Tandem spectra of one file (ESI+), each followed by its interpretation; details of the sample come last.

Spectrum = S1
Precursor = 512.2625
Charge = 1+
x=105.0329 int=48 ion=C7H5O+
x=249.1616 int=23 ion=C19H21+
x=251.1769 int=16 ion=C19H23+
x=267.1733 int=30 ion=C19H23O+
x=285.1874 int=10
x=295.1677 int=90 ion=C20H23O2+
x=296.1731 int=10
x=313.1776 int=21 ion=C20H25O3+
x=389.2092 int=62 ion=C26H29O3+
x=390.2122 int=10
x=407.2259 int=11 ion=C22H33NO6+•
x=417.2047 int=100 ion=C27H29O4+ (loss of C2H9NO3)
x=418.2088 int=17
x=435.2156 int=67 ion=C27H31O5+ (loss of C2H7NO2)
x=436.2185 int=8
x=477.2209 int=20 ion=C29H33O6+ (loss of H2O + NH3)
x=495.2352 int=36 ion=C29H35O7+ (loss of NH3)
x=496.2361 int=8
Call: Likely formula C29H34O7 ([M+NH4]+, ion C29H38NO7+). Estimated probability 0.99. Retention 6.4 min.

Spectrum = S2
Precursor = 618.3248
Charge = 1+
x=105.0318 int=30 ion=C7H5O+
x=109.1020 int=14
x=185.1292 int=14
x=197.1303 int=36 ion=C15H17+
x=211.1463 int=32 ion=C16H19+
x=213.1619 int=16 ion=C16H21+
x=223.1434 int=15
x=239.1385 int=15
x=241.1571 int=14 ion=C17H21O+
x=253.1949 int=45
x=263.1780 int=16 ion=C20H23+
x=271.2040 int=30 ion=C19H27O+
x=281.1882 int=71 ion=C20H25O+
x=299.1971 int=100 ion=C20H27O2+
x=341.2123 int=36
x=359.2219 int=21 ion=C25H29NO+•
x=403.2250 int=25
x=481.2520 int=48 ion=C29H37O6+
Call: Composition C33H48NO10+; not identified further. Estimated probability 0.97. Retention 6.5 min.

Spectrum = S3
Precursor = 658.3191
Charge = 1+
x=105.0354 int=31
x=124.0379 int=12
x=173.1313 int=18 ion=C13H17+
x=209.1349 int=11
x=239.1406 int=11 ion=C17H19O+
x=251.1778 int=37 ion=C19H23+
x=269.1875 int=28 ion=C19H25O+
x=279.1733 int=78 ion=C20H23O+
x=280.1755 int=14
x=297.1831 int=100 ion=C20H25O2+
x=298.1873 int=14
x=304.2619 int=24 ion=C20H34NO+
x=315.1947 int=13 ion=C20H27O3+
x=339.1926 int=26 ion=C22H27O3+
x=357.2045 int=32 ion=C22H29O4+
x=399.2179 int=11 ion=C17H35O10+
x=459.2277 int=13
x=581.2726 int=32 ion=C33H41O9+ (loss of C2H7NO2)
Call: Composition C35H48NO11+; not identified further. Estimated probability 0.98. Retention 6.8 min.

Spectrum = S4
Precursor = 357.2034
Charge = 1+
x=135.0789 int=5 ion=C9H11O+
x=149.0920 int=5
x=161.0969 int=5
x=173.0955 int=24 ion=C12H13O+
x=189.1255 int=4
x=201.1289 int=7
x=213.0909 int=8
x=227.1082 int=4
x=227.1422 int=4 ion=C16H19O+
x=239.1415 int=5 ion=C17H19O+
x=255.1394 int=13
x=269.1877 int=8 ion=C19H25O+ (loss of C3H4O3)
x=279.1740 int=27
x=297.1841 int=100 ion=C20H25O2+ (loss of C2H4O2)
x=298.1892 int=14
x=315.1931 int=4 ion=C20H27O3+ (loss of C2H2O)
x=339.1958 int=7
x=357.2057 int=5 ion=precursor
Call: Composition C22H29O4+; not identified further. Estimated probability 0.99. Retention 6.9 min.

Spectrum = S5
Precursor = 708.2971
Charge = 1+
x=105.0332 int=100 ion=C7H5O+
x=106.0371 int=7
x=123.0748 int=7
x=159.1187 int=7
x=201.1271 int=10
x=201.1363 int=7
x=203.0646 int=8
x=263.0840 int=9 ion=C21H11+
x=271.1304 int=7 ion=C17H19O3+
x=281.1522 int=16 ion=C19H21O2+
x=299.1630 int=31 ion=C19H23O3+
x=309.1444 int=8 ion=C20H21O3+
x=327.1581 int=41 ion=C20H23O4+
x=335.0862 int=7
x=403.1891 int=11 ion=C26H27O4+
x=431.1855 int=7 ion=C20H31O10+
x=449.1967 int=10 ion=C20H33O11+
x=613.2419 int=24 ion=C36H37O9+ (loss of C2H9NO3)
Call: Likely formula C38H42O12 ([M+NH4]+, ion C38H46NO12+). Estimated probability 0.93. Retention 7.0 min.

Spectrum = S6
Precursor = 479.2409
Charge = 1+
x=105.0328 int=32 ion=C7H5O+
x=145.1010 int=8 ion=C11H13+
x=147.1172 int=3
x=183.1181 int=2
x=209.1311 int=7 ion=C16H17+
x=251.1793 int=14
x=253.1946 int=25
x=254.1961 int=3
x=269.1876 int=3
x=279.1727 int=11 ion=C20H23O+
x=296.1719 int=2
x=297.1841 int=100 ion=C20H25O2+
x=298.1870 int=11
x=401.2108 int=40
x=402.2133 int=6
x=419.2201 int=65 ion=C27H31O4+ (loss of C2H4O2)
x=420.2217 int=10
x=479.2381 int=2 ion=precursor
Call: Composition C29H35O6+; not identified further. Estimated probability 0.99. Retention 7.3 min.

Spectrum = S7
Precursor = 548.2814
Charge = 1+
x=83.0482 int=19 ion=C5H7O+
x=159.0906 int=8
x=159.1153 int=8 ion=C12H15+
x=179.1036 int=8
x=199.1072 int=7
x=213.1272 int=13
x=227.1443 int=9
x=255.1493 int=7
x=265.1575 int=13 ion=C19H21O+
x=283.1682 int=38 ion=C19H23O2+
x=291.1230 int=14 ion=C19H17NO2+•
x=293.1525 int=9 ion=C20H21O2+
x=311.1621 int=36 ion=C20H23O3+
x=329.1701 int=25
x=431.2079 int=100 ion=C27H29NO4+•
x=471.2364 int=69 ion=C27H35O7+ (loss of C2H7NO2)
x=471.3341 int=7
x=472.2326 int=11
Call: Composition C29H42NO9+; not identified further. Estimated probability 0.98. Retention 7.4 min.

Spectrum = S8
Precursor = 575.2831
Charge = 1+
x=173.0979 int=11
x=221.1319 int=12 ion=C17H17+
x=223.1105 int=9 ion=C16H15O+
x=223.1476 int=12 ion=C17H19+
x=235.1490 int=15
x=237.1618 int=9 ion=C18H21+
x=247.1454 int=15 ion=C19H19+
x=251.1406 int=19 ion=C18H19O+
x=263.1406 int=59 ion=C19H19O+
x=265.1567 int=37 ion=C19H21O+
x=275.1469 int=17 ion=C13H23O6+
x=283.1750 int=24
x=293.1520 int=100 ion=C20H21O2+
x=294.1557 int=12
x=311.1622 int=31 ion=C20H23O3+
x=353.1744 int=18
x=367.1871 int=10 ion=C23H27O4+
x=381.2037 int=14 ion=C24H29O4+
Call: Composition C31H43O10+; not identified further. This ion alone may not settle the call. Estimated probability 0.96. Retention 7.5 min.

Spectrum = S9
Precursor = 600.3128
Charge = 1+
x=83.0497 int=4
x=105.0328 int=18 ion=C7H5O+
x=171.1169 int=4
x=185.0953 int=5 ion=C13H13O+
x=197.1338 int=16
x=203.1053 int=4
x=211.1456 int=17 ion=C16H19+
x=223.1494 int=4
x=225.1278 int=7
x=239.1787 int=18 ion=C18H23+
x=253.1941 int=26 ion=C19H25+
x=263.1786 int=7 ion=C20H23+
x=271.2098 int=5
x=281.1894 int=100 ion=C20H25O+
x=282.1920 int=14
x=299.1990 int=40 ion=C20H27O2+
x=341.2089 int=5 ion=C22H29O3+
x=403.2244 int=4
Call: Likely formula C33H42O9 ([M+NH4]+, ion C33H46NO9+). Estimated probability 0.99. Retention 7.6 min.

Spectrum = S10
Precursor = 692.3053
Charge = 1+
x=105.0328 int=44 ion=C7H5O+
x=128.1152 int=15
x=187.0753 int=20
x=205.0857 int=13
x=215.0694 int=32 ion=C13H11O3+
x=233.0785 int=14 ion=C13H13O4+
x=241.1240 int=17
x=255.1736 int=12 ion=C18H23O+
x=275.0938 int=15 ion=C8H19O10+
x=283.1701 int=45
x=293.1004 int=17 ion=C15H17O6+
x=301.1792 int=17 ion=C19H25O3+
x=311.1638 int=100 ion=C23H21N+•
x=329.1761 int=50 ion=C23H23NO+•
x=343.1901 int=11 ion=C24H25NO+•
x=371.1855 int=54 ion=C25H25NO2+•
x=431.2047 int=69 ion=C24H31O7+
x=553.2418 int=92
Call: Composition C38H46NO11+; not identified further. Estimated probability 1.00. Retention 7.7 min.

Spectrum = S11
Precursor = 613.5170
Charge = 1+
x=95.0850 int=5 ion=C7H11+
x=109.1008 int=4 ion=C8H13+
x=119.0844 int=4 ion=C9H11+
x=121.1009 int=3
x=147.1171 int=6
x=149.1334 int=6
x=163.1466 int=9 ion=C12H19+
x=173.1340 int=3
x=177.1628 int=5 ion=C13H21+
x=187.1483 int=4
x=201.1670 int=3
x=215.1797 int=4
x=217.1954 int=3
x=271.2407 int=63 ion=C20H31+
x=272.2445 int=6
x=289.2515 int=100 ion=C20H33O+
x=290.2550 int=13
x=307.2607 int=5 ion=C20H35O2+
Call: Composition C40H69O4+; not identified further. Estimated probability 1.00. Retention 7.7 min.

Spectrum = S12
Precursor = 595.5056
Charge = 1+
x=95.0864 int=5
x=109.1014 int=5
x=113.0971 int=7
x=119.0848 int=5 ion=C9H11+
x=121.1011 int=6
x=123.1153 int=5 ion=C9H15+
x=147.1164 int=6
x=149.1301 int=8
x=163.1494 int=8
x=177.1632 int=6 ion=C13H21+
x=187.1453 int=5
x=217.1944 int=6 ion=C16H25+
x=245.2279 int=5
x=271.2413 int=83 ion=C20H31+
x=272.2449 int=10
x=289.2512 int=100 ion=C20H33O+
x=290.2532 int=9
x=307.2624 int=13 ion=C20H35O2+
Call: Composition C40H67O3+; not identified further. This ion alone may not settle the call. Estimated probability 0.96. Retention 7.7 min.

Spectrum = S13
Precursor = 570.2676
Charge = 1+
x=105.0337 int=35
x=171.1163 int=15 ion=C13H15+
x=183.1196 int=11
x=203.1049 int=12 ion=C13H15O2+
x=217.1213 int=13 ion=C14H17O2+
x=241.1223 int=21
x=255.1336 int=16
x=265.1590 int=12
x=273.1460 int=13 ion=C17H21O3+
x=273.1849 int=19
x=283.1696 int=43
x=293.1507 int=13 ion=C20H21O2+
x=301.1771 int=28 ion=C19H25O3+
x=311.1620 int=62 ion=C20H23O3+
x=329.1752 int=78 ion=C23H23NO+•
x=431.2079 int=39 ion=C27H29NO4+•
x=493.2195 int=100 ion=C29H33O7+ (loss of C2H7NO2)
x=494.2281 int=11 ion=C29H34O7+•
Call: Composition C31H40NO9+; not identified further. Estimated probability 1.00. Retention 7.9 min.

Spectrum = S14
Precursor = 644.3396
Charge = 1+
x=105.0331 int=16 ion=C7H5O+
x=121.0996 int=12
x=145.1023 int=4
x=157.1007 int=4 ion=C12H13+
x=171.1160 int=6 ion=C13H15+
x=195.1210 int=3
x=197.1298 int=8 ion=C15H17+
x=209.1306 int=11 ion=C16H17+
x=223.1465 int=5 ion=C17H19+
x=255.2048 int=4
x=265.1939 int=72 ion=C20H25+
x=266.1978 int=12
x=283.2053 int=39
x=325.2151 int=100 ion=C22H29O2+
x=325.2610 int=5
x=326.2192 int=19
x=343.2283 int=6
x=387.2284 int=6 ion=C27H31O2+
Call: Likely formula C35H46O10 ([M+NH4]+, ion C35H50NO10+). Estimated probability 0.91. Retention 8.1 min.

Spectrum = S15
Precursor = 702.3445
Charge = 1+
x=105.0316 int=18
x=171.1188 int=9
x=185.1325 int=7
x=207.1160 int=9 ion=C16H15+
x=209.1309 int=7 ion=C16H17+
x=253.1940 int=18 ion=C19H25+
x=263.1797 int=78
x=281.1885 int=100 ion=C20H25O+
x=282.1940 int=11
x=299.2016 int=23
x=323.1978 int=24 ion=C22H27O2+
x=341.2119 int=35 ion=C25H27N+•
x=359.2185 int=9 ion=C22H31O4+
x=383.2216 int=26 ion=C27H29NO+•
x=384.2219 int=8 ion=C16H34NO9+
x=385.2158 int=7
x=401.2308 int=18 ion=C24H33O5+
x=463.2520 int=10 ion=C22H39O10+
Call: Composition C37H52NO12+; not identified further. Estimated probability 0.99. Retention 8.1 min.

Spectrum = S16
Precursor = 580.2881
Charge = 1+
x=103.0511 int=6
x=131.0485 int=85 ion=C9H7O+
x=157.1037 int=4
x=159.1169 int=4
x=161.0960 int=6
x=171.1158 int=4 ion=C13H15+
x=173.0976 int=4
x=249.1623 int=11 ion=C19H21+
x=267.1720 int=16 ion=C19H23O+
x=295.1671 int=26 ion=C20H23O2+
x=296.1757 int=4
x=313.1780 int=13 ion=C20H25O3+
x=443.2195 int=100 ion=C29H31O4+
x=444.2231 int=17
x=461.2325 int=89 ion=C32H31NO2+•
x=462.2332 int=13
x=503.2418 int=87 ion=C31H35O6+ (loss of C2H7NO2)
x=504.2482 int=17 ion=C31H36O6+•
Call: Composition C33H42NO8+; not identified further. Estimated probability 1.00. Retention 8.2 min.

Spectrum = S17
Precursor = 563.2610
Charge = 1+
x=131.0476 int=100 ion=C9H7O+
x=135.1155 int=8
x=145.1006 int=14 ion=C11H13+
x=171.1171 int=6
x=239.0921 int=7
x=249.1634 int=12
x=251.1764 int=9 ion=C19H23+
x=267.1764 int=20
x=269.1881 int=8 ion=C19H25O+
x=295.1650 int=10
x=313.1761 int=23 ion=C20H25O3+
x=443.2187 int=62 ion=C29H31O4+
x=444.2227 int=9
x=461.2296 int=54 ion=C29H33O5+
x=462.2330 int=17
x=503.2372 int=35 ion=C31H35O6+ (loss of C2H4O2)
x=504.2415 int=10
x=528.3445 int=8
Call: Composition C33H39O8+; not identified further. Estimated probability 0.96. Retention 8.3 min.

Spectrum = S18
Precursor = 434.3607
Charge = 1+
x=121.1026 int=3
x=135.1162 int=2
x=163.1471 int=3
x=189.1604 int=2
x=191.1787 int=40 ion=C14H23+
x=192.1808 int=2
x=195.1385 int=4
x=203.1797 int=4
x=205.1911 int=2
x=207.1410 int=4
x=209.1533 int=12
x=217.1965 int=6
x=381.3132 int=9 ion=C27H41O+ (loss of 2 H2O + NH3)
x=399.3224 int=100 ion=C27H43O2+ (loss of H2O + NH3)
x=400.3261 int=18
x=417.3337 int=49 ion=C27H45O3+ (loss of NH3)
x=418.3369 int=8
x=434.3601 int=9 ion=precursor
Call: Likely formula C27H44O3 ([M+NH4]+, ion C27H48NO3+). Estimated probability 0.99. Retention 8.3 min.

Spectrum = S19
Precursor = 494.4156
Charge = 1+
x=107.0840 int=17 ion=C8H11+
x=109.1009 int=28 ion=C8H13+
x=121.1005 int=19
x=147.1161 int=20
x=161.1300 int=38
x=175.1470 int=30 ion=C13H19+
x=177.1627 int=17 ion=C13H21+
x=179.1439 int=20
x=189.1651 int=26
x=191.1790 int=42 ion=C14H23+
x=207.1740 int=41
x=217.1929 int=46 ion=C16H25+
x=343.2988 int=26
x=361.3082 int=100 ion=C24H41O2+
x=425.3782 int=51
x=441.3732 int=19
x=459.3820 int=40 ion=C30H51O3+ (loss of H2O + NH3)
x=494.4148 int=24 ion=precursor
Call: Likely formula C30H52O4 ([M+NH4]+, ion C30H56NO4+). Estimated probability 0.96. Retention 8.3 min.

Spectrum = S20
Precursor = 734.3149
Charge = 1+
x=105.0339 int=49
x=159.0799 int=6 ion=C11H11O+
x=187.0743 int=11 ion=C12H11O2+
x=215.0687 int=7 ion=C13H11O3+
x=247.0947 int=6 ion=C14H15O4+
x=265.1589 int=10
x=283.1678 int=17 ion=C19H23O2+
x=293.1529 int=20 ion=C20H21O2+
x=311.1624 int=33 ion=C20H23O3+
x=329.1746 int=12 ion=C23H23NO+•
x=353.1734 int=6 ion=C22H25O4+
x=371.1841 int=26 ion=C22H27O5+
x=389.2010 int=6
x=413.1965 int=10 ion=C17H33O11+
x=431.2022 int=10 ion=C24H31O7+
x=473.2171 int=14 ion=C29H31NO5+•
x=595.2522 int=100
x=596.2536 int=15
Call: Composition C40H48NO12+; not identified further. Estimated probability 1.00. Retention 8.5 min.

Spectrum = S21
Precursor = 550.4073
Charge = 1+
x=109.1019 int=13
x=121.1004 int=23
x=147.1193 int=14
x=165.1268 int=34 ion=C11H17O+
x=189.1655 int=7
x=303.2306 int=8 ion=C20H31O2+
x=337.2350 int=100 ion=C20H33O4+
x=338.2399 int=11
x=421.3429 int=28 ion=C30H45O+
x=437.3393 int=8 ion=C30H45O2+
x=439.3566 int=19
x=455.3479 int=80 ion=C30H47O3+ (loss of C2H9NO3)
x=456.3527 int=17
x=473.3602 int=18 ion=C30H49O4+ (loss of C2H7NO2)
x=499.3744 int=96
x=500.3779 int=19
x=515.3721 int=26 ion=C32H51O5+ (loss of H2O + NH3)
x=550.4020 int=9 ion=precursor
Call: Likely formula C32H52O6 ([M+NH4]+, ion C32H56NO6+). Estimated probability 0.95. Retention 8.6 min.

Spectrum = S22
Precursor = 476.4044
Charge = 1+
x=125.0942 int=8 ion=C8H13O+
x=135.1167 int=11
x=147.1186 int=10
x=151.0760 int=7
x=161.1320 int=8
x=251.2029 int=9
x=295.1707 int=14
x=296.1739 int=12
x=297.1679 int=8
x=405.3488 int=9 ion=C30H45+ (loss of H9NO3)
x=407.3223 int=9
x=423.3594 int=53 ion=C30H47O+ (loss of 2 H2O + NH3)
x=424.3597 int=10
x=441.3690 int=46 ion=C30H49O2+ (loss of H2O + NH3)
x=442.3773 int=9
x=458.3782 int=9
x=459.3812 int=100 ion=C30H51O3+ (loss of NH3)
x=460.3858 int=18
Call: Likely formula C30H50O3 ([M+NH4]+, ion C30H54NO3+). Estimated probability 0.92. Retention 8.6 min.

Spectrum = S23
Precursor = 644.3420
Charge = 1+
x=105.0325 int=12 ion=C7H5O+
x=121.1007 int=5
x=157.1017 int=3
x=195.1167 int=5
x=197.1317 int=6 ion=C15H17+
x=209.1317 int=14 ion=C16H17+
x=223.1460 int=5 ion=C17H19+
x=255.2113 int=3
x=265.1946 int=75
x=266.1990 int=7
x=283.2060 int=32
x=325.2155 int=100 ion=C22H29O2+
x=326.2188 int=11
x=343.2269 int=12 ion=C25H29N+•
x=344.2314 int=3
x=385.2328 int=3
x=387.2293 int=6 ion=C27H31O2+
x=501.3606 int=4
Call: Likely formula C35H46O10 ([M+NH4]+, ion C35H50NO10+). Estimated probability 0.91. Retention 8.7 min.

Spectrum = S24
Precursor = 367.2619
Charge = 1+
x=107.0838 int=44 ion=C8H11+
x=109.0997 int=66 ion=C8H13+
x=119.0847 int=73 ion=C9H11+
x=121.0995 int=75
x=133.1026 int=81
x=135.1152 int=47
x=143.0865 int=46
x=145.1000 int=100 ion=C11H13+
x=157.1012 int=53
x=159.1163 int=50 ion=C12H15+
x=161.0972 int=54
x=173.1311 int=55 ion=C13H17+
x=175.1470 int=50 ion=C13H19+
x=187.1459 int=49 ion=C14H19+
x=209.1319 int=52 ion=C16H17+
x=211.1488 int=52
x=227.1426 int=57
x=349.2508 int=77 ion=C25H33O+ (loss of H2O)
Call: Composition C25H35O2+; not identified further. Estimated probability 0.99. Retention 8.8 min.
Chance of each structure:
  0.19 CC(C=O)=CC=CC=C(C)C=CC=C(C)C=CC1C(C)=CC(O)CC1(C)C as [M+H]+
  0.08 CC(C=O)=CC=CC=C(C)C=CC=C(C)C=CC1(O)C(C)(C)CCCC1(C)O as [M+H-H2O]+
  0.73 none of these

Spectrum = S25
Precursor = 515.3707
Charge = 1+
x=121.0984 int=14
x=163.1478 int=14 ion=C12H19+
x=181.1225 int=39
x=191.1779 int=24 ion=C14H23+
x=203.1822 int=20
x=207.1401 int=18
x=269.2229 int=42 ion=C20H29+
x=379.2969 int=20 ion=C27H39O+
x=397.3054 int=40 ion=C27H41O2+
x=437.3405 int=85 ion=C30H45O2+ (loss of C2H6O3)
x=439.2820 int=31
x=455.3491 int=82 ion=C30H47O3+ (loss of C2H4O2)
x=456.3522 int=20
x=479.3513 int=59
x=497.3573 int=62 ion=C32H49O4+ (loss of H2O)
x=498.3634 int=17
x=499.3451 int=17
x=515.3675 int=100 ion=precursor
Call: Composition C32H51O5+; not identified further. Estimated probability 0.93. Retention 8.8 min.

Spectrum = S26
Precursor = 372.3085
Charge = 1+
x=95.0852 int=13 ion=C7H11+
x=97.1002 int=7 ion=C7H13+
x=109.1009 int=10 ion=C8H13+
x=121.1016 int=7
x=123.1149 int=9 ion=C9H15+
x=137.1325 int=11
x=149.1312 int=7
x=151.1453 int=7
x=161.1320 int=6
x=163.1457 int=8
x=165.1628 int=6 ion=C12H21+
x=179.1797 int=6
x=183.1001 int=10 ion=C10H15O3+
x=245.2257 int=47 ion=C18H29+
x=263.2359 int=100 ion=C18H31O+
x=264.2409 int=10
x=337.2732 int=46
x=338.2758 int=9
Call: [M+NH4]+ of MG 18:2, C21H38O4. Estimated probability 0.93. Retention 8.9 min.

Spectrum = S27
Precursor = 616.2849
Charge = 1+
x=105.0334 int=51 ion=C7H5O+
x=131.0879 int=5
x=159.0822 int=5
x=161.0939 int=9 ion=C11H13O+
x=185.1322 int=6
x=239.1762 int=5 ion=C18H23+
x=249.1604 int=9 ion=C19H21+
x=267.1718 int=18 ion=C19H23O+
x=295.1666 int=21 ion=C20H23O2+
x=301.2150 int=5 ion=C20H29O2+
x=313.1767 int=12 ion=C20H25O3+
x=389.2012 int=5
x=417.2031 int=100 ion=C27H29O4+
x=418.2033 int=10
x=435.2130 int=76 ion=C27H31O5+
x=436.2172 int=9
x=477.2237 int=62 ion=C29H33O6+
x=478.2348 int=10 ion=C32H32NO3+
Call: Likely formula C36H38O8 ([M+NH4]+, ion C36H42NO8+). Estimated probability 0.94. Retention 9.2 min.

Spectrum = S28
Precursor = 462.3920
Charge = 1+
x=107.0864 int=3
x=109.1009 int=3
x=159.1173 int=5
x=161.1311 int=3
x=163.1460 int=4
x=189.1650 int=2
x=191.1747 int=9
x=201.1646 int=3
x=203.1775 int=2
x=207.1732 int=7 ion=C14H23O+
x=409.3444 int=11 ion=C29H45O+ (loss of 2 H2O + NH3)
x=410.3594 int=3
x=427.3543 int=35 ion=C29H47O2+ (loss of H2O + NH3)
x=428.3503 int=8 ion=C28H46NO2+ (loss of CH6O)
x=444.3553 int=5
x=445.3658 int=100 ion=C29H49O3+ (loss of NH3)
x=446.3722 int=22 ion=C29H50O3+•
x=462.3935 int=9 ion=precursor
Call: Composition C29H52NO3+; not identified further. Estimated probability 1.00. Retention 9.3 min.

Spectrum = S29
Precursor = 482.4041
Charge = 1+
x=89.0587 int=12
x=113.0687 int=2
x=125.0966 int=2
x=133.0856 int=24
x=134.0908 int=3
x=151.0909 int=2
x=177.1115 int=13
x=283.1746 int=100 ion=C12H27O7+
x=284.1764 int=4
x=295.1729 int=3
x=465.3795 int=21
x=465.4494 int=2
x=482.4018 int=31 ion=precursor
Call: Likely formula C25H52O7 ([M+NH4]+, ion C25H56NO7+). Estimated probability 0.92. Retention 9.3 min.
Chance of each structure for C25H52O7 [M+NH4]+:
  0.22 CCCCCCCCCCCCCOCCOCCOCCOCCOCCOCCO
  0.10 CCCCCCCCCCCC(C)OCCOCCOCCOCCOCCOCCO (in silico)
  0.68 none of these

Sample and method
Species: Euphorbia lagascae
Instrument: maXis
Study design: Pooled ethyl acetate extracts of 43 Euphorbia species from a botanical garden greenhouse were profiled by LC-MS/MS to compare specialized metabolite diversity across species and subgeneric clades. The design is a species survey with one pooled extract per species.
Preparation in this study: Frozen whole plants ground, extracted with ethyl acetate then acetonitrile under sonication, redissolved at 10 mg/ml in methanol/acetonitrile 3:7 with ammonium formate; qTOF maXis II, ESI positive, reverse phase C18.
Method: LC-MS/MS reverse phase C18, ESI positive, qTOF maXis II
Setting: botanical garden greenhouse
Material: whole plant, pooled specimens
Extract: ethyl acetate then acetonitrile
Title: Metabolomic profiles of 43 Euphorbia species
Tags: Euphorbia, LC-MS
